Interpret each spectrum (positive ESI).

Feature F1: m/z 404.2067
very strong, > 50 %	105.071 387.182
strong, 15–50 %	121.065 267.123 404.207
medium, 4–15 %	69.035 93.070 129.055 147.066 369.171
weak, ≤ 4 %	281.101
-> C22H30NO6+; most likely C22H26O6 as [M+NH4]+. No structure assigned. Estimated probability 0.99. tR 0.5 min.
Structure candidates for C22H26O6 [M+NH4]+, most likely first: Cc1ccc(C2OC3COC(c4ccc(C)cc4)OC3C(C(O)CO)O2)cc1 0.47; Cc1cccc(C2OC3COC(c4cccc(C)c4)OC3C(C(O)CO)O2)c1 0.06; Cc1ccccc1C1OC2COC(c3ccccc3C)OC2C(C(O)CO)O1 0.05; Cc1ccc(C2OCC(C3OC(c4ccc(C)cc4)OC3C(O)CO)O2)cc1 0.04; none of these 0.38
Peak formulas, by exact mass: m/z 93.070 C7H9+; m/z 105.071 C8H9+; m/z 121.065 C8H9O+; m/z 129.055 C6H9O3+; m/z 147.066 C6H11O4+; m/z 267.123 C14H19O5+; m/z 369.171 C22H25O5+ (loss of H2O + NH3); m/z 387.182 C22H27O6+ (loss of NH3); m/z 404.207 precursor

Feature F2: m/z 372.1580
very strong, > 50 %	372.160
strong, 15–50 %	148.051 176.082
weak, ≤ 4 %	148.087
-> Neutral formula C19H22ClN5O ([M+H]+); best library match Trazodone, SMILES O=c1n(CCCN2CCN(c3cccc(Cl)c3)CC2)nc2ccccn12. Compound class: Organoheterocyclic compounds / Diazinanes. tR 0.5 min.
Peak formulas, by exact mass: m/z 148.051 C7H6N3O+ from *Cn1nc2ccccn2c1=O; m/z 148.087 C8H10N3+; m/z 176.082 C9H10N3O+ from *CCCn1nc2ccccn2c1=O; m/z 372.160 precursor

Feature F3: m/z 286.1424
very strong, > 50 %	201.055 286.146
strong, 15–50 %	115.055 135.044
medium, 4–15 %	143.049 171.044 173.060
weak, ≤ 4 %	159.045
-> [M+H]+ of Piperine (C17H19NO3); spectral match. O=C(C=CC=Cc1ccc2c(c1)OCO2)N1CCCCC1. (Alkaloids and derivatives). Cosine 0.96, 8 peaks. tR 0.6 min.
Peak formulas, by exact mass: m/z 115.055 C9H7+; m/z 135.044 C8H7O2+; m/z 143.049 C10H7O+; m/z 159.045 C10H7O2+; m/z 171.044 C11H7O2+; m/z 173.060 C11H9O2+ from *C=CC=Cc1ccc2c(c1)OCO2; m/z 201.055 C12H9O3+ from *C(=O)C=CC=Cc1ccc2c(c1)OCO2; m/z 286.146 precursor

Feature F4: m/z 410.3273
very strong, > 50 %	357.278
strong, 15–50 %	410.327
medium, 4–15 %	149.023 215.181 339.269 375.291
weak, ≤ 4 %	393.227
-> ChenoDeoxyCholic acid, CC(CCC(=O)O)C1CCC2C3C(O)CC4CC(O)CCC4(C)C3CCC12C or a close isomer (C24H40O4, [M+NH4]+). Likely class: Steroids and steroid derivatives. Estimated probability 0.95. tR 0.7 min.
Structure candidates for C24H40O4 [M+NH4]+, most likely first: Deoxycholic acid, CC(CCC(=O)O)C1CCC2C3CCC4CC(O)CCC4(C)C3CC(O)C12C 0.30; ChenoDeoxyCholic acid, CC(CCC(=O)O)C1CCC2C3C(O)CC4CC(O)CCC4(C)C3CCC12C 0.11; Hyodeoxycholic acid, CC(CCC(=O)O)C1CCC2C3CC(O)C4CC(O)CCC4(C)C3CCC12C 0.09; 11beta,12beta-Dihydroxy-5beta-cholan-24-oic Acid, CC(CCC(=O)O)C1CCC2C3CCC4CCCCC4(C)C3C(O)C(O)C12C 0.05; CC(CCC(=O)O)C1CCC2C3CCC4CC(O)CCC4(C)C3C(O)CC12C 0.05; none of these 0.40
Peak formulas, by exact mass: m/z 149.023 C8H5O3+; m/z 215.181 C16H23+; m/z 339.269 C24H35O+ (loss of H9NO3); m/z 357.278 C24H37O2+ (loss of 2 H2O + NH3); m/z 375.291 C24H39O3+ (loss of H2O + NH3); m/z 410.327 precursor

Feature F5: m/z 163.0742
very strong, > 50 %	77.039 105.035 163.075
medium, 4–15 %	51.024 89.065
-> Ion formula C10H11O2+; adduct and structure open. Estimated probability 1.00. tR 1.0 min.
Structure candidates, most likely first: Allyl benzoate, C=CCOC(=O)c1ccccc1 as [M+H]+ 0.32; Benzoylacetone, CC(=O)CC(=O)c1ccccc1 as [M+H]+ 0.07; cyclopropyl benzoate, O=C(OC1CC1)c1ccccc1 as [M+H]+ 0.04; 3-hydroxypropyl benzoate, O=C(OCCCO)c1ccccc1 as [M+H-H2O]+ 0.03; 2-hydroxypropyl benzoate, CC(O)COC(=O)c1ccccc1 as [M+H-H2O]+ 0.03; none of these 0.51
Peak formulas, by exact mass: m/z 51.024 C4H3+; m/z 77.039 C6H5+ (loss of C4H6O2); m/z 105.035 C7H5O+ (loss of C3H6O); m/z 163.075 precursor

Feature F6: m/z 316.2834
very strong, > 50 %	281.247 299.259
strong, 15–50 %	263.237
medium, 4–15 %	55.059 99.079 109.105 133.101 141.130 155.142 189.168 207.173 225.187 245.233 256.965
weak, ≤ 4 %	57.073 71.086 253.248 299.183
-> C18H38NO3+; most likely C18H34O3 as [M+NH4]+. No structure assigned. Likely class: Fatty Acyls. Estimated probability 0.96. tR 1.1 min.
Structure candidates for C18H34O3 [M+NH4]+, most likely first: 10-Oxooctadecanoic acid, CCCCCCCCC(=O)CCCCCCCCC(=O)O 0.19; FA 18:1+1O, CCCCCCCCC1OC1CCCCCCCC(=O)O 0.13; 9-Oxooctadecanoic acid, CCCCCCCCCC(=O)CCCCCCCC(=O)O 0.10; 8-oxo-octadecanoic acid, CCCCCCCCCCC(=O)CCCCCCC(=O)O 0.03; 12-Oxooctadecanoic acid, CCCCCCC(=O)CCCCCCCCCCC(=O)O 0.03; none of these 0.52
Peak formulas, by exact mass: m/z 133.101 C10H13+; m/z 155.142 C10H19O+; m/z 263.237 C18H31O+ (loss of 2 H2O + NH3); m/z 281.247 C18H33O2+ (loss of H2O + NH3); m/z 299.259 C18H35O3+ (loss of NH3)

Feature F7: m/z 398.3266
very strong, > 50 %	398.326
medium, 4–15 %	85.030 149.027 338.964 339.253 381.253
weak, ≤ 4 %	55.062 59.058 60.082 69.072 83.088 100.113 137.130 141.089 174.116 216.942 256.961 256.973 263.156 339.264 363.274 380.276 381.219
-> Level 3: CAR 16:1 | C23H43NO4 | [M+H]+. tR 1.1 min.
Peak formulas, by exact mass: m/z 100.113 C6H14N+; m/z 339.253 C20H35O4+ (loss of C3H9N); m/z 398.326 precursor

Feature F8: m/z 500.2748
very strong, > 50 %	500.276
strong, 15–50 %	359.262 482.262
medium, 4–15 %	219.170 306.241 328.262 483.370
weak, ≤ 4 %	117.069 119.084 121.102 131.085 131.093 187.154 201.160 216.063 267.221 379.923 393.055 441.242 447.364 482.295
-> lysophosphatidylethanolamine; LPE 20:5; C25H42NO7P; [M+H]+. tR 1.2 min.
Peak formulas, by exact mass: m/z 121.102 C9H13+; m/z 131.085 C10H11+; m/z 216.063 C5H15NO6P+; m/z 441.242 C23H38O6P+ (loss of C2H5NO); m/z 500.276 precursor

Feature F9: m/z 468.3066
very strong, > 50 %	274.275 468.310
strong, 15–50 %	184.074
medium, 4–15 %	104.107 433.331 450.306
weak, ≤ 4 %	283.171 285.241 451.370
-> Lipid: LPC 14:0 (C22H46NO7P, [M+H]+). tR 1.2 min.
Peak formulas, by exact mass: m/z 104.107 C5H14NO+; m/z 184.074 C5H15NO4P+; m/z 274.275 C16H36NO2+; m/z 468.310 precursor

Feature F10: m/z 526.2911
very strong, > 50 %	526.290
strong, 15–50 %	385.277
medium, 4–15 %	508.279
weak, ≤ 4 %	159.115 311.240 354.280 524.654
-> Fragments are those of a lysophosphatidylethanolamine. Mass fits LPE 22:6, C27H44NO7P, as [M+H]+. The chain is known only by its carbons and double bonds. tR 1.3 min.
Peak formulas, by exact mass: m/z 311.240 C22H31O+; m/z 385.277 C25H37O3+; m/z 526.290 precursor

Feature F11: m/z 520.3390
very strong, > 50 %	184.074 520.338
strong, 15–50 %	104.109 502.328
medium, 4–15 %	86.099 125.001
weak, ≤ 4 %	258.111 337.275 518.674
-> [M+H]+ of LPC 18:2, C26H50NO7P (rule-based lipid annotation). tR 1.4 min.
Peak formulas, by exact mass: m/z 125.001 C2H6O4P+; m/z 184.074 C5H15NO4P+; m/z 337.275 C21H37O3+; m/z 502.328 C26H49NO6P+ (loss of H2O); m/z 520.338 precursor

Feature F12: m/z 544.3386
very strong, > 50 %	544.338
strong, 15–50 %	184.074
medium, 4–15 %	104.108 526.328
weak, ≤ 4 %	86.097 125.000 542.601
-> lysophosphatidylcholine; LPC 20:4; C28H50NO7P; [M+H]+. The chain is known only by its carbons and double bonds. tR 1.4 min.
Peak formulas, by exact mass: m/z 86.097 C5H12N+; m/z 104.108 C5H14NO+; m/z 125.000 C2H6O4P+; m/z 184.074 C5H15NO4P+; m/z 526.328 C28H49NO6P+ (loss of H2O); m/z 544.338 precursor

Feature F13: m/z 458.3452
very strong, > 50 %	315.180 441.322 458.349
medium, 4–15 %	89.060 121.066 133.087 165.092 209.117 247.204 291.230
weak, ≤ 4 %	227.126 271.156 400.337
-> C25H48NO6+; most likely C25H44O6 as [M+NH4]+. No structure assigned. Likely class: Benzene and substituted derivatives. Estimated probability 0.99. tR 1.6 min.
Structure candidates for C25H44O6 [M+NH4]+, most likely first: CCCCCCC(C)(C)c1ccc(OCCOCCOCCOCCOCCO)cc1 0.50; CCCCCCCCCc1ccc(OCCOCCOCCOCCOCCO)cc1 0.06; CCC(C)CCC(CC)c1ccc(OCCOCCOCCOCCOCCO)cc1 0.04; CCCCCC(C)(CC)c1ccc(OCCOCCOCCOCCOCCO)cc1 0.04; none of these 0.36
Peak formulas, by exact mass: m/z 121.066 C8H9O+; m/z 165.092 C10H13O2+; m/z 209.117 C12H17O3+; m/z 315.180 C16H27O6+; m/z 441.322 C25H45O6+ (loss of NH3); m/z 458.349 precursor

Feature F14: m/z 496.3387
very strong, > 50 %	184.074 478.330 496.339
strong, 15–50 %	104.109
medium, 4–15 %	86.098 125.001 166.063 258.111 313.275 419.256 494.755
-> Level 3: LPC 16:0 | C24H50NO7P | [M+H]+. tR 1.6 min.
Peak formulas, by exact mass: m/z 125.001 C2H6O4P+; m/z 166.063 C5H13NO3P+; m/z 184.074 C5H15NO4P+; m/z 258.111 C8H21NO6P+; m/z 313.275 C19H37O3+; m/z 419.256 C21H40O6P+ (loss of C3H11NO); m/z 478.330 C24H49NO6P+ (loss of H2O); m/z 496.339 precursor

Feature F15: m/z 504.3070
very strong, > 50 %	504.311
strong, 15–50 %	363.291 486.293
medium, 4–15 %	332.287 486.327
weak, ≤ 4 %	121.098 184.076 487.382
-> LPE 20:3, C25H46NO7P, [M+H]+; lysophosphatidylethanolamine by its class-specific fragments. tR 1.6 min.
Peak formulas, by exact mass: m/z 363.291 C23H39O3+; m/z 504.311 precursor

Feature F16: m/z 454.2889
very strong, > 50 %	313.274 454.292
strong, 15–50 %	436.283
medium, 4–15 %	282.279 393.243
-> [M+H]+ of LPE 16:0, C21H44NO7P (rule-based lipid annotation). tR 1.8 min.
Peak formulas, by exact mass: m/z 282.279 C18H36NO+; m/z 313.274 C19H37O3+; m/z 393.243 C19H38O6P+ (loss of C2H7NO); m/z 436.283 C21H43NO6P+ (loss of H2O); m/z 454.292 precursor

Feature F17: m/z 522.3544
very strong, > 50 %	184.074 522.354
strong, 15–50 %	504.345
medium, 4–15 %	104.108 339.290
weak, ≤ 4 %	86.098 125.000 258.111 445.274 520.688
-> Level 3: LPC 18:1 | C26H52NO7P | [M+H]+. tR 1.9 min.
Peak formulas, by exact mass: m/z 104.108 C5H14NO+; m/z 125.000 C2H6O4P+; m/z 184.074 C5H15NO4P+; m/z 339.290 C21H39O3+; m/z 504.345 C26H51NO6P+ (loss of H2O); m/z 522.354 precursor

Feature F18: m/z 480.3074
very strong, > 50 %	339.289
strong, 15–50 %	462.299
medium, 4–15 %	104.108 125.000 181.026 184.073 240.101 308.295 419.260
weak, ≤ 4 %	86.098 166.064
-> Ion formula C23H47NO7P+; adduct and structure open. Likely class: Glycerophospholipids. Estimated probability 1.00. tR 1.9 min.
Peak formulas, by exact mass: m/z 104.108 C5H14NO+; m/z 125.000 C2H6O4P+; m/z 181.026 C5H10O5P+; m/z 184.073 C5H15NO4P+; m/z 308.295 C20H38NO+; m/z 339.289 C21H39O3+; m/z 419.260 C21H40O6P+ (loss of C2H7NO); m/z 462.299 C23H45NO6P+ (loss of H2O)

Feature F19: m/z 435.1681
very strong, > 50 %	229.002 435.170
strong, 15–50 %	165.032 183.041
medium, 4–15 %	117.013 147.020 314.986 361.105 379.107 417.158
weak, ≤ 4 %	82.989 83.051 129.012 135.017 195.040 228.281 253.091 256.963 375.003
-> C19H33O7P2+; most likely C19H32O7P2 as [M+H]+. No structure assigned. Likely class: Benzene and substituted derivatives. Estimated probability 0.92. tR 2.0 min.
Structure candidates for C19H32O7P2 [M+H]+, most likely first: CC(C)(C)c1ccc(OP2OCC(CO)(COP(O)O)CO2)c(C(C)(C)C)c1 (in silico) 0.20; none of these 0.80
Peak formulas, by exact mass: m/z 165.032 C5H10O4P+; m/z 229.002 C5H11O6P2+; m/z 379.107 C15H25O7P2+ (loss of C4H8); m/z 417.158 C19H31O6P2+ (loss of H2O); m/z 435.170 precursor

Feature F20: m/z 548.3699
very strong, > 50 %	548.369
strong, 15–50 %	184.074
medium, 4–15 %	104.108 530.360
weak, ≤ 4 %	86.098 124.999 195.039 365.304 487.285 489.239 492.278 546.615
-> Lipid: LPC 20:2 (C28H54NO7P, [M+H]+). tR 2.1 min.
Peak formulas, by exact mass: m/z 104.108 C5H14NO+; m/z 124.999 C2H6O4P+; m/z 184.074 C5H15NO4P+; m/z 530.360 C28H53NO6P+ (loss of H2O); m/z 548.369 precursor

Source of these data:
Species: Homo sapiens
Time: about 3 weeks, before tenth ECT
Material: blood plasma
Treatment: electroconvulsive therapy
Clinical group: treatment-resistant depression
Method: QTOF positive mode
Dataset: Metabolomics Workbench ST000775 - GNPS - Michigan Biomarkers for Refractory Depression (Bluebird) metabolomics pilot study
